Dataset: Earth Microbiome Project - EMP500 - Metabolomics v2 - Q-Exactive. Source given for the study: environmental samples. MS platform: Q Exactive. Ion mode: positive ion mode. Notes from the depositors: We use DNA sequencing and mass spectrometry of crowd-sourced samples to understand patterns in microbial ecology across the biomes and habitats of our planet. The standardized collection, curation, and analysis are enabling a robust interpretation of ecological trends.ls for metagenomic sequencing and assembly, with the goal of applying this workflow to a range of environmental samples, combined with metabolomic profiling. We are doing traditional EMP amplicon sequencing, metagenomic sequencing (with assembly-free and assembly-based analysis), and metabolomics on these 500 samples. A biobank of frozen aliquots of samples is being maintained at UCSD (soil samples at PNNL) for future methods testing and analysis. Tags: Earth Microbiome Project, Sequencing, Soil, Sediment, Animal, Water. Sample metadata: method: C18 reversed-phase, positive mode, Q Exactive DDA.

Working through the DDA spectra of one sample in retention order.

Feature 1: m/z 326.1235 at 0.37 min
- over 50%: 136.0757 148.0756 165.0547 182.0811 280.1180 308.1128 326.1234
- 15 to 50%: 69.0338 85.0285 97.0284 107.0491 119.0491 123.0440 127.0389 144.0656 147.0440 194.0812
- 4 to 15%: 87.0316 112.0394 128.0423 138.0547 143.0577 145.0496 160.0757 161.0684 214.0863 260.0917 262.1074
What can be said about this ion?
Ion formula C15H20NO7+; adduct and structure open. Likely class: Carboxylic acids and derivatives.
Peaks: 326.1234: precursor | 308.1128: C15H18NO6+ (loss of H2O) | 280.1180: C14H18NO5+ (loss of CH2O2) | 262.1074: C14H16NO4+ (loss of CH2O2 + H2O) | 260.0917: C14H14NO4+ (loss of CH6O3) | 214.0863: C13H12NO2+ (loss of C2H8O5) | 194.0812: C10H12NO3+ (loss of C5H8O4) | 182.0811: C9H12NO3+ (loss of C6H8O4) | 165.0547: C9H9O3+ (loss of C6H11NO4) | 160.0757: C10H10NO+ (loss of C5H10O6) | 148.0756: C9H10NO+ (loss of C6H10O6) | 147.0440: C9H7O2+ (loss of C6H13NO5) | 145.0496: C6H9O4+ (loss of C9H11NO3) | 144.0656: C6H10NO3+ (loss of C9H10O4) | 138.0547: C7H8NO2+ (loss of C8H12O5) | 136.0757: C8H10NO+ (loss of C7H10O6) | 127.0389: C6H7O3+ (loss of C9H13NO4) | 123.0440: C7H7O2+ | 119.0491: C8H7O+ | 112.0394: C5H6NO2+ | 107.0491: C7H7O+ | 97.0284: C5H5O2+ | 85.0285: C4H5O2+ | 69.0338: C4H5O+

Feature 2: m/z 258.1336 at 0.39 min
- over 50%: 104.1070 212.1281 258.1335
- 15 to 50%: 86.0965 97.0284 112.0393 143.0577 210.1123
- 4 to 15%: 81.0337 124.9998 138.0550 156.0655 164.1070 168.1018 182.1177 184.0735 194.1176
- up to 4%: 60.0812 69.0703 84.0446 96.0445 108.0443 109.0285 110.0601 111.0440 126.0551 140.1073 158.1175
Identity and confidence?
Ion formula C12H20NO5+; adduct and structure open. Likely class: Carboxylic acids and derivatives.
Peaks: 258.1335: precursor | 212.1281: C11H18NO3+ (loss of CH2O2) | 210.1123: C11H16NO3+ (loss of CH4O2) | 194.1176: C11H16NO2+ (loss of CH2O2 + H2O) | 182.1177: C10H16NO2+ (loss of C2H4O3) | 168.1018: C9H14NO2+ (loss of C3H6O3) | 164.1070: C10H14NO+ (loss of C2H6O4) | 156.0655: C7H10NO3+ (loss of C5H10O2) | 138.0550: C7H8NO2+ (loss of C5H12O3) | 112.0393: C5H6NO2+ (loss of C7H14O3) | 104.1070: C5H14NO+ (loss of C7H6O4) | 97.0284: C5H5O2+ (loss of C7H15NO3) | 86.0965: C5H12N+ (loss of C7H8O5) | 81.0337: C5H5O+ (loss of C7H15NO4)

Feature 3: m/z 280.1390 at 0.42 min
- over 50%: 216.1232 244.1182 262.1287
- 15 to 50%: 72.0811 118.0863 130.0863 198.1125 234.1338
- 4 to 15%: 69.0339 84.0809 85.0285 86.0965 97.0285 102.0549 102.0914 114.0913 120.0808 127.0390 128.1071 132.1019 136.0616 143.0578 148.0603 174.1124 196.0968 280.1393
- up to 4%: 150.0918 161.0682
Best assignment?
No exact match. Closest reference: a known compound, CC(C)(C)C(N)C(=O)OCC(=O)C(O)C(O)C(O)CO ([M+H]+ 294.1547), shifted by -14.0157 (-CH2). (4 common, 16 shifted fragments) So [M+H]+ of C11H21NO7. Treat the relationship as a lead only.
Peaks: 280.1393: precursor | 262.1287: C11H20NO6+ (loss of H2O) | 244.1182: C11H18NO5+ (loss of 2 H2O) | 234.1338: C10H20NO5+ (loss of CH2O2) | 216.1232: C10H18NO4+ (loss of CH2O2 + H2O) | 198.1125: C10H16NO3+ (loss of CH6O4) | 196.0968: C10H14NO3+ (loss of CH8O4) | 150.0918: C9H12NO+ (loss of C2H10O6) | 132.1019: C6H14NO2+ (loss of C5H8O5) | 130.0863: C6H12NO2+ (loss of C5H10O5) | 128.1071: C7H14NO+ (loss of C4H8O6) | 118.0863: C5H12NO2+ (loss of C6H10O5) | 114.0913: C6H12NO+ (loss of C5H10O6) | 102.0914: C5H12NO+ (loss of C6H10O6) | 97.0285: C5H5O2+ (loss of C6H17NO5) | 86.0965: C5H12N+ (loss of C6H10O7) | 85.0285: C4H5O2+ (loss of C7H17NO5) | 84.0809: C5H10N+ (loss of C6H12O7) | 72.0811: C4H10N+

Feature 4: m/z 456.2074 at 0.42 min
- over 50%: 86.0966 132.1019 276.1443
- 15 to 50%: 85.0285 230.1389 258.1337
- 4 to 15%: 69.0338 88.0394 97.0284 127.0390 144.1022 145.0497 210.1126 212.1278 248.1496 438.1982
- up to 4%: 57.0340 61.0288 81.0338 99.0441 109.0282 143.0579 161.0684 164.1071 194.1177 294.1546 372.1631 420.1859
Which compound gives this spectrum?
Ion formula C18H34NO12+; adduct and structure open.
Peaks: 438.1982: C18H32NO11+ (loss of H2O) | 276.1443: C12H22NO6+ (loss of C6H12O6) | 258.1337: C12H20NO5+ (loss of C6H14O7) | 248.1496: C11H22NO5+ | 230.1389: C11H20NO4+ | 212.1278: C11H18NO3+ | 210.1126: C11H16NO3+ | 145.0497: C6H9O4+ | 144.1022: C7H14NO2+ | 132.1019: C6H14NO2+ | 127.0390: C6H7O3+ | 97.0284: C5H5O2+ | 88.0394: C3H6NO2+ | 86.0966: C5H12N+ | 85.0285: C4H5O2+ | 69.0338: C4H5O+

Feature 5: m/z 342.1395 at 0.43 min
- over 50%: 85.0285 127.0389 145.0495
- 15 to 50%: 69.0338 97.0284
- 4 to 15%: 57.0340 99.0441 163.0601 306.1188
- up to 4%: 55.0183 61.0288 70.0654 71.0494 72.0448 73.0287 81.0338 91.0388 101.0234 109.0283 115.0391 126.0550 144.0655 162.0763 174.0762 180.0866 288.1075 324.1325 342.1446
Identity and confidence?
Likely formula C12H20O10 ([M+NH4]+, ion C12H24NO10+).
Peaks: 306.1188: C12H20NO8+ (loss of 2 H2O) | 163.0601: C6H11O5+ (loss of C6H13NO5) | 145.0495: C6H9O4+ (loss of C6H15NO6) | 127.0389: C6H7O3+ | 99.0441: C5H7O2+ | 97.0284: C5H5O2+ | 85.0285: C4H5O2+ | 69.0338: C4H5O+ | 57.0340: C3H5O+
Candidates for C12H20O10 [M+NH4]+, with the chance of each: bis-fructose 2',1:2,1'-dianhydride, OCC1OC2(COC3(CO2)OC(CO)C(O)C3O)C(O)C1O 0.11 | OCC1OC(O)C(O)C(O)C1OC1OC2COC(C2O)C1O 0.10 | OCC1OC2OCC3(OCC(O)C(O)C3O)OC2C(O)C1O 0.10 | OCC1OC2OC3C(OC(CO)C(O)C3O)OC2C(O)C1O 0.10 | OCC1OC2OCC3(OC(CO)C(O)C3O)OC2C(O)C1O 0.09 | something else 0.50

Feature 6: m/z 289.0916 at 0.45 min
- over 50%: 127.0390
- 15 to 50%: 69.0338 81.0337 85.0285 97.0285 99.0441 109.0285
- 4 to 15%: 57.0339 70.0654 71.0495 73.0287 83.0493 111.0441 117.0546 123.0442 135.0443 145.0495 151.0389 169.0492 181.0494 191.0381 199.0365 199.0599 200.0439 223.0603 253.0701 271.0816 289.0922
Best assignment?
Ion formula C12H17O8+; adduct and structure open.
Peaks: 289.0922: precursor | 271.0816: C12H15O7+ (loss of H2O) | 253.0701: C12H13O6+ (loss of 2 H2O) | 223.0603: C11H11O5+ (loss of CH6O3) | 199.0599: C9H11O5+ (loss of C3H6O3) | 181.0494: C9H9O4+ (loss of C3H8O4) | 169.0492: C8H9O4+ (loss of C4H8O4) | 151.0389: C8H7O3+ (loss of C4H10O5) | 145.0495: C6H9O4+ (loss of C6H8O4) | 135.0443: C8H7O2+ (loss of C4H10O6) | 127.0390: C6H7O3+ (loss of C6H10O5) | 123.0442: C7H7O2+ (loss of C5H10O6) | 117.0546: C5H9O3+ (loss of C7H8O5) | 111.0441: C6H7O2+ (loss of C6H10O6) | 109.0285: C6H5O2+ (loss of C6H12O6) | 99.0441: C5H7O2+ (loss of C7H10O6) | 97.0285: C5H5O2+ (loss of C7H12O6) | 85.0285: C4H5O2+ | 83.0493: C5H7O+ | 81.0337: C5H5O+ | 73.0287: C3H5O2+ | 71.0495: C4H7O+ | 69.0338: C4H5O+ | 57.0339: C3H5O+

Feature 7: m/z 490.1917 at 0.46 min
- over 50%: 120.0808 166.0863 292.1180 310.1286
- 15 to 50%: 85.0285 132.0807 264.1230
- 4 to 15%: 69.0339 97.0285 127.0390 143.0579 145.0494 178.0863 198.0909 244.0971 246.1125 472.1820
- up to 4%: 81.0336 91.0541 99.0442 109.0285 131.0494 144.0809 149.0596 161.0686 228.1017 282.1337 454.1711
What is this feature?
Ion formula C21H32NO12+; adduct and structure open. Likely class: Carboxylic acids and derivatives.
Peaks: 472.1820: C21H30NO11+ (loss of H2O) | 310.1286: C15H20NO6+ (loss of C6H12O6) | 292.1180: C15H18NO5+ (loss of C6H14O7) | 264.1230: C14H18NO4+ | 246.1125: C14H16NO3+ | 244.0971: C14H14NO3+ | 198.0909: C13H12NO+ | 178.0863: C10H12NO2+ | 166.0863: C9H12NO2+ | 145.0494: C6H9O4+ | 132.0807: C9H10N+ | 127.0390: C6H7O3+ | 120.0808: C8H10N+ | 97.0285: C5H5O2+ | 85.0285: C4H5O2+ | 69.0339: C4H5O+

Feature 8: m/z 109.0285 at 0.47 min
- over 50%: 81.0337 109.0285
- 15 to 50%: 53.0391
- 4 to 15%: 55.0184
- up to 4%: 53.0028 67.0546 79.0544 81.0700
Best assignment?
Ion formula C6H5O2+; adduct and structure open.
Peaks: 109.0285: precursor | 81.0337: C5H5O+ (loss of CO) | 55.0184: C3H3O+ (loss of C3H2O) | 53.0391: C4H5+ (loss of C2O2)
Candidates, with the chance of each: 1,4-benzoquinone, O=C1C=CC(=O)C=C1 as [M+H]+ 0.27 | 5-Hydroxymethyl-2-furancarboxaldehyde, O=Cc1ccc(CO)o1 as [M+H-H2O]+ 0.10 | 1,2-Benzoquinone, O=C1C=CC=CC1=O as [M+H]+ 0.06 | something else 0.57

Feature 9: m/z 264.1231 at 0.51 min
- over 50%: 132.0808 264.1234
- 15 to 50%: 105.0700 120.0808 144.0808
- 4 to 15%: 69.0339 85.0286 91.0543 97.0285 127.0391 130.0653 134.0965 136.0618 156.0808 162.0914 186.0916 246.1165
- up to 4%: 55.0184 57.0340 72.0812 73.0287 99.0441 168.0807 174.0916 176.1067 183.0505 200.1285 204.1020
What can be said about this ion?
Ion formula C14H18NO4+; adduct and structure open.
Peaks: 264.1234: precursor | 204.1020: C12H14NO2+ (loss of C2H4O2) | 186.0916: C12H12NO+ (loss of C2H6O3) | 176.1067: C11H14NO+ (loss of C3H4O3) | 174.0916: C11H12NO+ (loss of C3H6O3) | 168.0807: C12H10N+ (loss of C2H8O4) | 162.0914: C10H12NO+ (loss of C4H6O3) | 156.0808: C11H10N+ (loss of C3H8O4) | 144.0808: C10H10N+ (loss of C4H8O4) | 134.0965: C9H12N+ (loss of C5H6O4) | 132.0808: C9H10N+ (loss of C5H8O4) | 130.0653: C9H8N+ (loss of C5H10O4) | 127.0391: C6H7O3+ (loss of C8H11NO) | 120.0808: C8H10N+ (loss of C6H8O4) | 105.0700: C8H9+ (loss of C6H9NO4) | 99.0441: C5H7O2+ (loss of C9H11NO2) | 97.0285: C5H5O2+ (loss of C9H13NO2) | 91.0543: C7H7+ (loss of C7H11NO4) | 85.0286: C4H5O2+ (loss of C10H13NO2) | 73.0287: C3H5O2+ (loss of C11H13NO2) | 72.0812: C4H10N+ (loss of C10H8O4) | 69.0339: C4H5O+ (loss of C10H13NO3) | 57.0340: C3H5O+ | 55.0184: C3H3O+

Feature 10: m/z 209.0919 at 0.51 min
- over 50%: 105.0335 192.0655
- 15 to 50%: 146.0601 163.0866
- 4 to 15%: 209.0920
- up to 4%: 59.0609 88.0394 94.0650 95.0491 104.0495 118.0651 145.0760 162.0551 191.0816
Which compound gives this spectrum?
Likely formula C10H12N2O3 ([M+H]+, ion C10H13N2O3+).
Peaks: 209.0920: precursor | 192.0655: C10H10NO3+ (loss of NH3) | 163.0866: C9H11N2O+ (loss of CH2O2) | 146.0601: C9H8NO+ (loss of CH5NO2) | 105.0335: C7H5O+ (loss of C3H8N2O2)
Candidates for C10H12N2O3 [M+H]+, with the chance of each: 3-amino-2-benzamidopropanoic acid, NCC(NC(=O)c1ccccc1)C(=O)O 0.22 | 3-(Benzoylamino)-Alanine, NC(CNC(=O)c1ccccc1)C(=O)O 0.05 | something else 0.73

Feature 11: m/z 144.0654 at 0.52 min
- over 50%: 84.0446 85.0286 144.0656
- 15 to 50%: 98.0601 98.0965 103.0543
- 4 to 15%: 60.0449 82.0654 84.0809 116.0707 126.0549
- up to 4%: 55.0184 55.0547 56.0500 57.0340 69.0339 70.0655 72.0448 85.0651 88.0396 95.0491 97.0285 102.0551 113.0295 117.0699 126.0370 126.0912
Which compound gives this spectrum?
Ion formula C6H10NO3+; adduct and structure open.
Peaks: 144.0656: precursor | 126.0549: C6H8NO2+ (loss of H2O) | 116.0707: C5H10NO2+ (loss of CO) | 98.0601: C5H8NO+ (loss of CH2O2) | 85.0286: C4H5O2+ (loss of C2H5NO) | 84.0446: C4H6NO+ (loss of C2H4O2) | 82.0654: C5H8N+ (loss of CH2O3) | 60.0449: C2H6NO+ (loss of C4H4O2)

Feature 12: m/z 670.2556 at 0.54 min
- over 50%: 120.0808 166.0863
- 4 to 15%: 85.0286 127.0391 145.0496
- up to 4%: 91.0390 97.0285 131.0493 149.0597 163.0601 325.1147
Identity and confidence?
Precursor ion composition C27H44NO18+; no structure assigned.
Peaks: 166.0863: C9H12NO2+ | 145.0496: C6H9O4+ | 127.0391: C6H7O3+ | 85.0286: C4H5O2+

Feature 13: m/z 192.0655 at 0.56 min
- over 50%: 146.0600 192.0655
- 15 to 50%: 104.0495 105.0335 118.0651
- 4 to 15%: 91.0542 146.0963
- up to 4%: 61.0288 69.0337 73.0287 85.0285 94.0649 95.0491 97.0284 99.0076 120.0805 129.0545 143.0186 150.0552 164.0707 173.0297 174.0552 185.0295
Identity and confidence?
Ion formula C10H10NO3+; adduct and structure open.
Peaks: 192.0655: precursor | 174.0552: C10H8NO2+ (loss of H2O) | 146.0600: C9H8NO+ (loss of CH2O2) | 118.0651: C8H8N+ (loss of C2H2O3) | 105.0335: C7H5O+ (loss of C3H5NO2) | 104.0495: C7H6N+ (loss of C3H4O3) | 91.0542: C7H7+ (loss of C3H3NO3)

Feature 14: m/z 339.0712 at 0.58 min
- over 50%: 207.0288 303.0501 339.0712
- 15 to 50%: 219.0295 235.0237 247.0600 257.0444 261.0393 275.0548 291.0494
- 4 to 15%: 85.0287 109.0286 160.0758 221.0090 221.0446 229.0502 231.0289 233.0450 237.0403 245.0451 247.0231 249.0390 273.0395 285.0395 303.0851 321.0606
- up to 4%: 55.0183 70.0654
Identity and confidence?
Ion formula C15H15O9+; adduct and structure open.
Peaks: 339.0712: precursor | 321.0606: C15H13O8+ (loss of H2O) | 303.0501: C15H11O7+ (loss of 2 H2O) | 291.0494: C14H11O7+ (loss of CH4O2) | 285.0395: C15H9O6+ (loss of 3 H2O) | 275.0548: C14H11O6+ (loss of CH2O2 + H2O) | 273.0395: C14H9O6+ (loss of CH6O3) | 261.0393: C13H9O6+ (loss of C2H6O3) | 257.0444: C14H9O5+ (loss of CH6O4) | 249.0390: C12H9O6+ (loss of C3H6O3) | 247.0600: C13H11O5+ (loss of C2H4O4) | 247.0231: C12H7O6+ (loss of C3H8O3) | 245.0451: C13H9O5+ (loss of C2H6O4) | 237.0403: C11H9O6+ (loss of C4H6O3) | 235.0237: C11H7O6+ (loss of C4H8O3) | 233.0450: C12H9O5+ (loss of C3H6O4) | 231.0289: C12H7O5+ (loss of C3H8O4) | 229.0502: C13H9O4+ (loss of C2H6O5) | 221.0446: C11H9O5+ (loss of C4H6O4) | 219.0295: C11H7O5+ (loss of C4H8O4) | 207.0288: C10H7O5+ (loss of C5H8O4) | 109.0286: C6H5O2+ | 85.0287: C4H5O2+

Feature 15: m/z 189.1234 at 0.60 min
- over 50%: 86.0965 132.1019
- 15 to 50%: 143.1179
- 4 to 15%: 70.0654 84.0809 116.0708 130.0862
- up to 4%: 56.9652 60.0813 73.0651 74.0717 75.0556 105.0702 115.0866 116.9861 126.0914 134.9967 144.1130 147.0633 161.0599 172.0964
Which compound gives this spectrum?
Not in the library, but it fragments like Gly-Val (CC(C)C(NC(=O)CN)C(=O)O) offset by +14.0157 = +CH2. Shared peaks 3, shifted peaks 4. That gives C8H16N2O3 ([M+H]+). Probably one more CH2 (methylated form or homolog); the site is not known. The scaffold is a hypothesis.
Peaks: 143.1179: C7H15N2O+ (loss of CH2O2) | 132.1019: C6H14NO2+ (loss of C2H3NO) | 130.0862: C6H12NO2+ (loss of C2H5NO) | 116.0708: C5H10NO2+ (loss of C3H7NO) | 115.0866: C5H11N2O+ (loss of C3H6O2) | 86.0965: C5H12N+ (loss of C3H5NO3) | 84.0809: C5H10N+ (loss of C3H7NO3) | 70.0654: C4H8N+ (loss of C4H9NO3)

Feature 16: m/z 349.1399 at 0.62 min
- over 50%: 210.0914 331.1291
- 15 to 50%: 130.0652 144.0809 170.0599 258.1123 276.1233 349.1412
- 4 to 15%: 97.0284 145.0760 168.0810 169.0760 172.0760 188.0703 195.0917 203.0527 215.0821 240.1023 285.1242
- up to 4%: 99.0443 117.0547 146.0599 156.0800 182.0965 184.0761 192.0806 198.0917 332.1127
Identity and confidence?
Ion formula C17H21N2O6+; adduct and structure open.
Peaks: 349.1412: precursor | 331.1291: C17H19N2O5+ (loss of H2O) | 285.1242: C16H17N2O3+ (loss of CH2O2 + H2O) | 276.1233: C15H18NO4+ (loss of C2H3NO2) | 258.1123: C15H16NO3+ (loss of C2H5NO3) | 240.1023: C15H14NO2+ (loss of C2H7NO4) | 215.0821: C12H11N2O2+ (loss of C5H10O4) | 210.0914: C14H12NO+ (loss of C3H9NO5) | 195.0917: C13H11N2+ (loss of C4H10O6) | 188.0703: C11H10NO2+ (loss of C6H11NO4) | 172.0760: C11H10NO+ (loss of C6H11NO5) | 170.0599: C11H8NO+ (loss of C6H13NO5) | 169.0760: C11H9N2+ (loss of C6H12O6) | 168.0810: C12H10N+ (loss of C5H11NO6) | 145.0760: C9H9N2+ | 144.0809: C10H10N+ | 130.0652: C9H8N+ | 97.0284: C5H5O2+

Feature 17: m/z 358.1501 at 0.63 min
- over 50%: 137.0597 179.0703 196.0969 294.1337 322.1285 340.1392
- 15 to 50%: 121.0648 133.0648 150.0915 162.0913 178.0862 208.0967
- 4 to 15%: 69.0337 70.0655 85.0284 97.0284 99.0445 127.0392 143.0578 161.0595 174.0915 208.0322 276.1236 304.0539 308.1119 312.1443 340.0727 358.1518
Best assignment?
Likely formula C16H23NO8 ([M+H]+, ion C16H24NO8+). Likely class: Carboxylic acids and derivatives.
Peaks: 358.1518: precursor | 340.1392: C16H22NO7+ (loss of H2O) | 322.1285: C16H20NO6+ (loss of 2 H2O) | 312.1443: C15H22NO6+ (loss of CH2O2) | 308.1119: C15H18NO6+ (loss of CH6O2) | 294.1337: C15H20NO5+ (loss of CH2O2 + H2O) | 276.1236: C15H18NO4+ (loss of CH6O4) | 208.0967: C11H14NO3+ (loss of C5H10O5) | 196.0969: C10H14NO3+ (loss of C6H10O5) | 179.0703: C10H11O3+ (loss of C6H13NO5) | 178.0862: C10H12NO2+ (loss of C6H12O6) | 174.0915: C11H12NO+ (loss of C5H12O7) | 162.0913: C10H12NO+ (loss of C6H12O7) | 161.0595: C10H9O2+ (loss of C6H15NO6) | 150.0915: C9H12NO+ | 137.0597: C8H9O2+ | 133.0648: C9H9O+ | 127.0392: C6H7O3+ | 121.0648: C8H9O+ | 99.0445: C5H7O2+ | 97.0284: C5H5O2+ | 85.0284: C4H5O2+ | 70.0655: C4H8N+ | 69.0337: C4H5O+
Candidates for C16H23NO8 [M+H]+, with the chance of each: COc1ccc(CC(NCC2(O)OC(CO)C(O)C2O)C(=O)O)cc1 (in silico) 0.11 | COc1ccc(CC(NCC2(O)OCC(O)C(O)C2O)C(=O)O)cc1 (in silico) 0.07 | something else 0.82

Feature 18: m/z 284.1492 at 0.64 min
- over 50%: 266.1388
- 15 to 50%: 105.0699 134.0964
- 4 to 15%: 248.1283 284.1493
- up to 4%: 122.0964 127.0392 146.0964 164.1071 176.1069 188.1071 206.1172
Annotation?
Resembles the [M+H]+ spectrum of a known compound (OCC(O)C(O)C(O)CNCCc1ccccc1, m/z 256.1543); the precursor differs by +CO. (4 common, 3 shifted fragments) Formula C14H21NO5, [M+H]+.
Peaks: 284.1493: precursor | 266.1388: C14H20NO4+ (loss of H2O) | 248.1283: C14H18NO3+ (loss of 2 H2O) | 176.1069: C11H14NO+ (loss of C3H8O4) | 164.1071: C10H14NO+ (loss of C4H8O4) | 134.0964: C9H12N+ (loss of C5H10O5) | 122.0964: C8H12N+ (loss of C6H10O5) | 105.0699: C8H9+ (loss of C6H13NO5)

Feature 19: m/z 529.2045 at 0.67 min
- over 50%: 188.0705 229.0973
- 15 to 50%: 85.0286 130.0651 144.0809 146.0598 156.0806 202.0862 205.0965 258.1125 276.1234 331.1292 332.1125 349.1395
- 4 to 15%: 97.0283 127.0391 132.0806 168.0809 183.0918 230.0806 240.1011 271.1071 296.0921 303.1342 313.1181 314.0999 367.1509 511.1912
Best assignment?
Likely formula C23H32N2O12 ([M+H]+, ion C23H33N2O12+).
Peaks: 511.1912: C23H31N2O11+ (loss of H2O) | 367.1509: C17H23N2O7+ (loss of C6H10O5) | 349.1395: C17H21N2O6+ (loss of C6H12O6) | 332.1125: C17H18NO6+ (loss of C6H15NO6) | 331.1292: C17H19N2O5+ (loss of C6H14O7) | 303.1342: C16H19N2O4+ | 276.1234: C15H18NO4+ | 271.1071: C15H15N2O3+ | 258.1125: C15H16NO3+ | 240.1011: C15H14NO2+ | 230.0806: C13H12NO3+ | 229.0973: C13H13N2O2+ | 205.0965: C11H13N2O2+ | 202.0862: C12H12NO2+ | 188.0705: C11H10NO2+ | 183.0918: C12H11N2+ | 168.0809: C12H10N+ | 156.0806: C11H10N+ | 146.0598: C9H8NO+ | 144.0809: C10H10N+ | 132.0806: C9H10N+ | 130.0651: C9H8N+ | 127.0391: C6H7O3+ | 97.0283: C5H5O2+ | 85.0286: C4H5O2+

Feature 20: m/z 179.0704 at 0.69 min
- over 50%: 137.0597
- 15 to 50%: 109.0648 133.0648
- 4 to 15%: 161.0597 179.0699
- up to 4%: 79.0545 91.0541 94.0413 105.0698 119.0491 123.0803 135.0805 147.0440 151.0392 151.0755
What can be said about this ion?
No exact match. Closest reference: Tropic acid, O=C(O)C(CO)c1ccccc1 ([M+H-H2O]+ 149.0597), shifted by +30.0106 (+CH2O). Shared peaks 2, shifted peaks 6. That gives C10H11O3+. The scaffold is a hypothesis. Co-elutes with 17, which gives this ion as a fragment: possibly formed in the source.
Peaks: 179.0699: precursor | 161.0597: C10H9O2+ (loss of H2O) | 151.0755: C9H11O2+ (loss of CO) | 137.0597: C8H9O2+ (loss of C2H2O) | 135.0805: C9H11O+ (loss of CO2) | 133.0648: C9H9O+ (loss of CH2O2) | 123.0803: C8H11O+ (loss of C2O2) | 109.0648: C7H9O+ (loss of C3H2O2) | 105.0698: C8H9+ (loss of C2H2O3) | 91.0541: C7H7+ (loss of C3H4O3) | 79.0545: C6H7+ (loss of C4H4O3)
